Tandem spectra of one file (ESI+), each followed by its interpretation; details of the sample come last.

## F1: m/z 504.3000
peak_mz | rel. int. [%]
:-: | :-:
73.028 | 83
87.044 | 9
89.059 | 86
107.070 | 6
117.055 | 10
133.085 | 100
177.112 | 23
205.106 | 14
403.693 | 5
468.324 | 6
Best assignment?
Likely formula C21H42O12 ([M+NH4]+, ion C21H46NO12+). Likely class: Carboxylic acids and derivatives. RT = 4.2 min.
Peaks:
- 73.028 = C3H5O2+
- 87.044 = C4H7O2+
- 89.059 = C4H9O2+
- 107.070 = C4H11O3+
- 117.055 = C5H9O3+
- 133.085 = C6H13O3+
- 177.112 = C8H17O4+
- 205.106 = C9H17O5+

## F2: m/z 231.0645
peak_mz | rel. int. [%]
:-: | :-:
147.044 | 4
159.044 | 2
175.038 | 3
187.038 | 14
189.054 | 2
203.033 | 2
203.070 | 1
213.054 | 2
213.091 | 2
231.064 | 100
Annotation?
Composition C13H11O4+; not identified further. RT = 4.3 min.
Peaks:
- 147.044 = C9H7O2+ (loss of C4H4O2)
- 159.044 = C10H7O2+ (loss of C3H4O2)
- 175.038 = C10H7O3+ (loss of C3H4O)
- 187.038 = C11H7O3+ (loss of C2H4O)
- 189.054 = C11H9O3+ (loss of C2H2O)
- 203.033 = C11H7O4+ (loss of C2H4)
- 203.070 = C12H11O3+ (loss of CO)
- 213.054 = C13H9O3+ (loss of H2O)
- 231.064 = C13H11O4+ precursor

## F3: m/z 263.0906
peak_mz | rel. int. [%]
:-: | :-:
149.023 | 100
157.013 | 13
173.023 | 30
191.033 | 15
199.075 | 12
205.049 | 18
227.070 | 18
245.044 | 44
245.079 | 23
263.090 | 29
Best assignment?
Composition C14H15O5+; not identified further. RT = 4.6 min.
Peaks:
- 149.023 = C8H5O3+ (loss of C6H10O2)
- 157.013 = C6H5O5+ (loss of C8H10)
- 191.033 = C10H7O4+ (loss of C4H8O)
- 199.075 = C13H11O2+ (loss of CH2O2 + H2O)
- 205.049 = C11H9O4+ (loss of C3H6O)
- 227.070 = C14H11O3+ (loss of 2 H2O)
- 245.079 = C14H13O4+ (loss of H2O)
- 263.090 = C14H15O5+ precursor

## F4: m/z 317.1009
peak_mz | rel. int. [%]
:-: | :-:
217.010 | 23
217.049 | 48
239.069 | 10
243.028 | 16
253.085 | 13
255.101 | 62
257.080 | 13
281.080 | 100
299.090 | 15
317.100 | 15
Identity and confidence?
Likely formula C17H16O6 ([M+H]+, ion C17H17O6+). RT = 4.7 min.
Peaks:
- 217.049 = C12H9O4+ (loss of C5H8O2)
- 239.069 = C15H11O3+ (loss of C2H6O3)
- 243.028 = C13H7O5+ (loss of C4H10O)
- 253.085 = C16H13O3+ (loss of CH2O2 + H2O)
- 255.101 = C16H15O3+ (loss of CH2O3)
- 257.080 = C15H13O4+ (loss of C2H4O2)
- 281.080 = C17H13O4+ (loss of 2 H2O)
- 299.090 = C17H15O5+ (loss of H2O)
- 317.100 = C17H17O6+ precursor

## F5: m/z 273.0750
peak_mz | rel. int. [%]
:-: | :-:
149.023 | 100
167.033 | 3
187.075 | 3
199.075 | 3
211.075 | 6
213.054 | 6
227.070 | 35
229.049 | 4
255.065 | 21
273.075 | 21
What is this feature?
Composition C15H13O5+; not identified further. RT = 3.9 min.
Peaks:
- 149.023 = C8H5O3+ (loss of C7H8O2)
- 211.075 = C14H11O2+ (loss of CH2O3)
- 213.054 = C13H9O3+ (loss of C2H4O2)
- 227.070 = C14H11O3+ (loss of CH2O2)
- 229.049 = C13H9O4+ (loss of C2H4O)
- 255.065 = C15H11O4+ (loss of H2O)
- 273.075 = C15H13O5+ precursor

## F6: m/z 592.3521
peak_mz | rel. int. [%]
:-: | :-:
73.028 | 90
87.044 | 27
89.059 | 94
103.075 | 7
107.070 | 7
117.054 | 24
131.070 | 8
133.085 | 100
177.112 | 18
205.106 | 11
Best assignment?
Likely formula C25H50O14 ([M+NH4]+, ion C25H54NO14+). RT = 4.6 min.
Peaks:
- 73.028 = C3H5O2+
- 87.044 = C4H7O2+
- 89.059 = C4H9O2+
- 103.075 = C5H11O2+
- 107.070 = C4H11O3+
- 117.054 = C5H9O3+
- 131.070 = C6H11O3+
- 133.085 = C6H13O3+
- 177.112 = C8H17O4+
- 205.106 = C9H17O5+
Possible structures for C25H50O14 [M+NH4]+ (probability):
- O=COCCOCCOCCOCCOCCOCCOCCOCCOCCOCCOCCOCCO (in silico) 0.19
- COC(=O)COCCOCCOCCOCCOCCOCCOCCOCCOCCOCCOCCO 0.05
- O=C(O)CCOCCOCCOCCOCCOCCOCCOCCOCCOCCOCCOCCO 0.04
- something else 0.72

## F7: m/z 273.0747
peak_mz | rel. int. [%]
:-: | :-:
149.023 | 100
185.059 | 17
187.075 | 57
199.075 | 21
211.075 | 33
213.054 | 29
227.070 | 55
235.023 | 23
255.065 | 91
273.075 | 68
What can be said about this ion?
Composition C15H13O5+; not identified further. RT = 4.5 min.
Peaks:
- 149.023 = C8H5O3+ (loss of C7H8O2)
- 185.059 = C12H9O2+ (loss of C3H4O3)
- 187.075 = C12H11O2+ (loss of C3H2O3)
- 199.075 = C13H11O2+ (loss of C2H2O3)
- 211.075 = C14H11O2+ (loss of CH2O3)
- 213.054 = C13H9O3+ (loss of C2H4O2)
- 227.070 = C14H11O3+ (loss of CH2O2)
- 255.065 = C15H11O4+ (loss of H2O)
- 273.075 = C15H13O5+ precursor

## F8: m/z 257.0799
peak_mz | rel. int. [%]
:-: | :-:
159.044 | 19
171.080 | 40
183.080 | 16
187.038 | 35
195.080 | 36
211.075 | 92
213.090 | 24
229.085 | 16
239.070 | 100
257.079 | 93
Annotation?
Composition C15H13O4+; not identified further. RT = 4.5 min.
Peaks:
- 159.044 = C10H7O2+ (loss of C5H6O2)
- 171.080 = C12H11O+ (loss of C3H2O3)
- 183.080 = C13H11O+ (loss of C2H2O3)
- 187.038 = C11H7O3+ (loss of C4H6O)
- 195.080 = C14H11O+ (loss of CH2O3)
- 211.075 = C14H11O2+ (loss of CH2O2)
- 213.090 = C14H13O2+ (loss of CO2)
- 229.085 = C14H13O3+ (loss of CO)
- 239.070 = C15H11O3+ (loss of H2O)
- 257.079 = C15H13O4+ precursor

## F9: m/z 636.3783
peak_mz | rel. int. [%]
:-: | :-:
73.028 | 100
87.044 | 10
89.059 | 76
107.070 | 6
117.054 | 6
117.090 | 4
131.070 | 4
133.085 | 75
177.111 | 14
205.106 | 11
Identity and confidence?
Likely formula C27H54O15 ([M+NH4]+, ion C27H58NO15+). Likely class: Carboxylic acids and derivatives. RT = 4.7 min.
Peaks:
- 73.028 = C3H5O2+
- 87.044 = C4H7O2+
- 89.059 = C4H9O2+
- 107.070 = C4H11O3+
- 117.054 = C5H9O3+
- 117.090 = C6H13O2+
- 131.070 = C6H11O3+
- 133.085 = C6H13O3+
- 177.111 = C8H17O4+
- 205.106 = C9H17O5+
Possible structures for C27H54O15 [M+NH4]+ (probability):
- O=C(O)CCOCCOCCOCCOCCOCCOCCOCCOCCOCCOCCOCCOCCO 0.16
- O=COCCOCCOCCOCCOCCOCCOCCOCCOCCOCCOCCOCCOCCO (in silico) 0.11
- COC(=O)COCCOCCOCCOCCOCCOCCOCCOCCOCCOCCOCCOCCO 0.07
- something else 0.66

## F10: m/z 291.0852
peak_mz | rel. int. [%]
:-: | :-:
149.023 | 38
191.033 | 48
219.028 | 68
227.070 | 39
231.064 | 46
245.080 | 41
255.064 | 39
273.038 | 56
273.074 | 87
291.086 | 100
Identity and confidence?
Likely formula C15H14O6 ([M+H]+, ion C15H15O6+). RT = 4.4 min.
Peaks:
- 149.023 = C8H5O3+ (loss of C7H10O3)
- 191.033 = C10H7O4+ (loss of C5H8O2)
- 219.028 = C11H7O5+ (loss of C4H8O)
- 227.070 = C14H11O3+ (loss of CH2O2 + H2O)
- 231.064 = C13H11O4+ (loss of C2H4O2)
- 245.080 = C14H13O4+ (loss of CH2O2)
- 255.064 = C15H11O4+ (loss of 2 H2O)
- 273.074 = C15H13O5+ (loss of H2O)
- 291.086 = C15H15O6+ precursor
Possible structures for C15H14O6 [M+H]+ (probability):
- Plumericin, CC=C1C(=O)OC23C=CC4C(C(=O)OC)=COC(OC12)C43 0.27
- CC1OC(C)C(O)C2=C1C(=O)c1c(O)cc(O)cc1C2=O 0.12
- Mikanolide, C=C1C(=O)OC2CC3(C)OC3C3OC3C3=CC(OC3=O)C12 0.07
- something else 0.54

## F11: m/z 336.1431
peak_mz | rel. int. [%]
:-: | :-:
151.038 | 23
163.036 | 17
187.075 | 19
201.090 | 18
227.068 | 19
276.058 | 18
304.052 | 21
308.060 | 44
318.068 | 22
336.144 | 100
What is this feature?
No confident match or formula. RT = 4.5 min

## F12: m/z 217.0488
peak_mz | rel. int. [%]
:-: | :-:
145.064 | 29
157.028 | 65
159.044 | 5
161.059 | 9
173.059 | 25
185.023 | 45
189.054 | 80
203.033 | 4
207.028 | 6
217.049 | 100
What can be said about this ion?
Composition C12H9O4+; not identified further. RT = 4.5 min.
Peaks:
- 145.064 = C10H9O+ (loss of C2O3)
- 159.044 = C10H7O2+ (loss of C2H2O2)
- 161.059 = C10H9O2+ (loss of C2O2)
- 173.059 = C11H9O2+ (loss of CO2)
- 189.054 = C11H9O3+ (loss of CO)
- 203.033 = C11H7O4+ (loss of CH2)
- 217.049 = C12H9O4+ precursor
Possible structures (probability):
- methyl 3,5-dioxoazulene-1-carboxylate, COC(=O)C1=CC(=O)c2cc(=O)cccc21 as [M+H]+ 0.12
- COC(=O)c1ccccc1C(=O)C=CC(=O)O as [M+H-H2O]+ (in silico) 0.08
- something else 0.80

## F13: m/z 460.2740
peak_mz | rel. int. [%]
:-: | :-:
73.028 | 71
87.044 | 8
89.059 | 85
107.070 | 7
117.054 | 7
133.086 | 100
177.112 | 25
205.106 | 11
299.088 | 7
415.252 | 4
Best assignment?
Likely formula C19H38O11 ([M+NH4]+, ion C19H42NO11+). Likely class: Carboxylic acids and derivatives. RT = 4.1 min.
Peaks:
- 73.028 = C3H5O2+
- 87.044 = C4H7O2+
- 89.059 = C4H9O2+
- 107.070 = C4H11O3+
- 117.054 = C5H9O3+
- 133.086 = C6H13O3+
- 177.112 = C8H17O4+
- 205.106 = C9H17O5+
Possible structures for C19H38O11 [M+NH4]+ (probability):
- O=COCCOCCOCCOCCOCCOCCOCCOCCOCCO (in silico) 0.21
- something else 0.79

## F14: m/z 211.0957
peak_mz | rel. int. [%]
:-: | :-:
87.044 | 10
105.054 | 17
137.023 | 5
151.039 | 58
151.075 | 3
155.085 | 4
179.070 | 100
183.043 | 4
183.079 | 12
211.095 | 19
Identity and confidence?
Likely formula C11H14O4 ([M+H]+, ion C11H15O4+). RT = 4.5 min.
Peaks:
- 87.044 = C4H7O2+ (loss of C7H8O2)
- 105.054 = C4H9O3+ (loss of C7H6O)
- 137.023 = C7H5O3+ (loss of C4H10O)
- 151.039 = C8H7O3+ (loss of C3H8O)
- 179.070 = C10H11O3+ (loss of CH4O)
- 211.095 = C11H15O4+ precursor
Possible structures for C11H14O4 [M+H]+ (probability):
- 1-(4-hydroxy-3-methoxyphenyl)-3-methoxypropan-1-one, COCCC(=O)c1ccc(O)c(OC)c1 0.09
- Dimethyl carbate, COC(=O)C1C2C=CC(C2)C1C(=O)OC 0.04
- something else 0.87

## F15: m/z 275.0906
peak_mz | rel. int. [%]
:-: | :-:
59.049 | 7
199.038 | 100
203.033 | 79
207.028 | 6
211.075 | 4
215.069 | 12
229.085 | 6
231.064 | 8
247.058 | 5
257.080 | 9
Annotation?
Likely formula C15H14O5 ([M+H]+, ion C15H15O5+). RT = 4.0 min.
Peaks:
- 59.049 = C3H7O+
- 199.038 = C12H7O3+ (loss of C3H8O2)
- 203.033 = C11H7O4+ (loss of C4H8O)
- 207.028 = C10H7O5+ (loss of C5H8)
- 211.075 = C14H11O2+ (loss of CH2O2 + H2O)
- 215.069 = C13H11O3+ (loss of C2H4O2)
- 229.085 = C14H13O3+ (loss of CH2O2)
- 231.064 = C13H11O4+ (loss of C2H4O)
- 247.058 = C13H11O5+ (loss of C2H4)
- 257.080 = C15H13O4+ (loss of H2O)

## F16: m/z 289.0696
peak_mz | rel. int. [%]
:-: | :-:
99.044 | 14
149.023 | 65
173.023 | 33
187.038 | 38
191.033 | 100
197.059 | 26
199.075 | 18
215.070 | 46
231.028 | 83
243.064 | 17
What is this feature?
Likely formula C15H12O6 ([M+H]+, ion C15H13O6+). RT = 4.4 min.
Peaks:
- 99.044 = C5H7O2+ (loss of C10H6O4)
- 149.023 = C8H5O3+ (loss of C7H8O3)
- 187.038 = C11H7O3+ (loss of C4H6O3)
- 191.033 = C10H7O4+ (loss of C5H6O2)
- 197.059 = C13H9O2+ (loss of C2H4O4)
- 199.075 = C13H11O2+ (loss of C2H2O4)
- 215.070 = C13H11O3+ (loss of C2H2O3)
- 231.028 = C12H7O5+ (loss of C3H6O)
- 243.064 = C14H11O4+ (loss of CH2O2)

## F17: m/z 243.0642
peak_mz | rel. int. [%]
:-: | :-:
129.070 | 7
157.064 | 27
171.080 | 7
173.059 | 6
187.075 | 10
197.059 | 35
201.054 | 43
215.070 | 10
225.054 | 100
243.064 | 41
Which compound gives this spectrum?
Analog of 2-(4,5-dihydroxy-2-methylnaphthalen-1-yl)-6-hydroxypyran-4-one (Cc1cc(O)c2c(O)cccc2c1-c1cc(=O)cc(O)o1); mass difference -42.0106, -C2H2O. That gives C14H10O4 ([M+H]+). The scaffold is a hypothesis. RT = 4.8 min.
Peaks:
- 129.070 = C10H9+ (loss of C4H2O4)
- 157.064 = C11H9O+ (loss of C3H2O3)
- 171.080 = C12H11O+ (loss of C2O3)
- 173.059 = C11H9O2+ (loss of C3H2O2)
- 197.059 = C13H9O2+ (loss of CH2O2)
- 201.054 = C12H9O3+ (loss of C2H2O)
- 215.070 = C13H11O3+ (loss of CO)
- 225.054 = C14H9O3+ (loss of H2O)
- 243.064 = C14H11O4+ precursor

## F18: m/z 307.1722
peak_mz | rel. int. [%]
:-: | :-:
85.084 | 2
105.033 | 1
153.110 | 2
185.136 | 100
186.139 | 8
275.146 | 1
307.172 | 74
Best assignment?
Not annotated. RT = 4.1 min

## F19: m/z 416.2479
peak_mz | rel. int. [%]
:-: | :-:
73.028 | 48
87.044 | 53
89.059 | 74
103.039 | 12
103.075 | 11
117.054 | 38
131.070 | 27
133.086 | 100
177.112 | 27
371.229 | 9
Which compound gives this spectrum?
Likely formula C17H34O10 ([M+NH4]+, ion C17H38NO10+). RT = 3.9 min.
Peaks:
- 73.028 = C3H5O2+
- 87.044 = C4H7O2+
- 89.059 = C4H9O2+
- 103.039 = C4H7O3+
- 103.075 = C5H11O2+
- 117.054 = C5H9O3+
- 131.070 = C6H11O3+
- 133.086 = C6H13O3+
- 177.112 = C8H17O4+
Possible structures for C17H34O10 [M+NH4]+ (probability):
- COC(=O)COCCOCCOCCOCCOCCOCCOCCO 0.21
- O=COCCOCCOCCOCCOCCOCCOCCOCCO (in silico) 0.10
- O=C(O)CCOCCOCCOCCOCCOCCOCCOCCO 0.05
- something else 0.64

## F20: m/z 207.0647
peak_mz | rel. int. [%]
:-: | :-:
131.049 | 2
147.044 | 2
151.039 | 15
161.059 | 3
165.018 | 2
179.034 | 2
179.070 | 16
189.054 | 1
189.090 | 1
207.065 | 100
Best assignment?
Composition C11H11O4+; not identified further. RT = 3.7 min.
Peaks:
- 131.049 = C9H7O+ (loss of C2H4O3)
- 147.044 = C9H7O2+ (loss of C2H4O2)
- 151.039 = C8H7O3+ (loss of C3H4O)
- 161.059 = C10H9O2+ (loss of CH2O2)
- 165.018 = C8H5O4+ (loss of C3H6)
- 179.034 = C9H7O4+ (loss of C2H4)
- 179.070 = C10H11O3+ (loss of CO)
- 189.054 = C11H9O3+ (loss of H2O)
- 207.065 = C11H11O4+ precursor

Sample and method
Source given for the study: environmental samples
Mass spectrometer: LTQ Orbitrap Elite
Method: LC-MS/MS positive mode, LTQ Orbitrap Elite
Setting: coastal air
Latitude and longitude as deposited: 32.87 N, 117.25 W
Material: aerosol
Project: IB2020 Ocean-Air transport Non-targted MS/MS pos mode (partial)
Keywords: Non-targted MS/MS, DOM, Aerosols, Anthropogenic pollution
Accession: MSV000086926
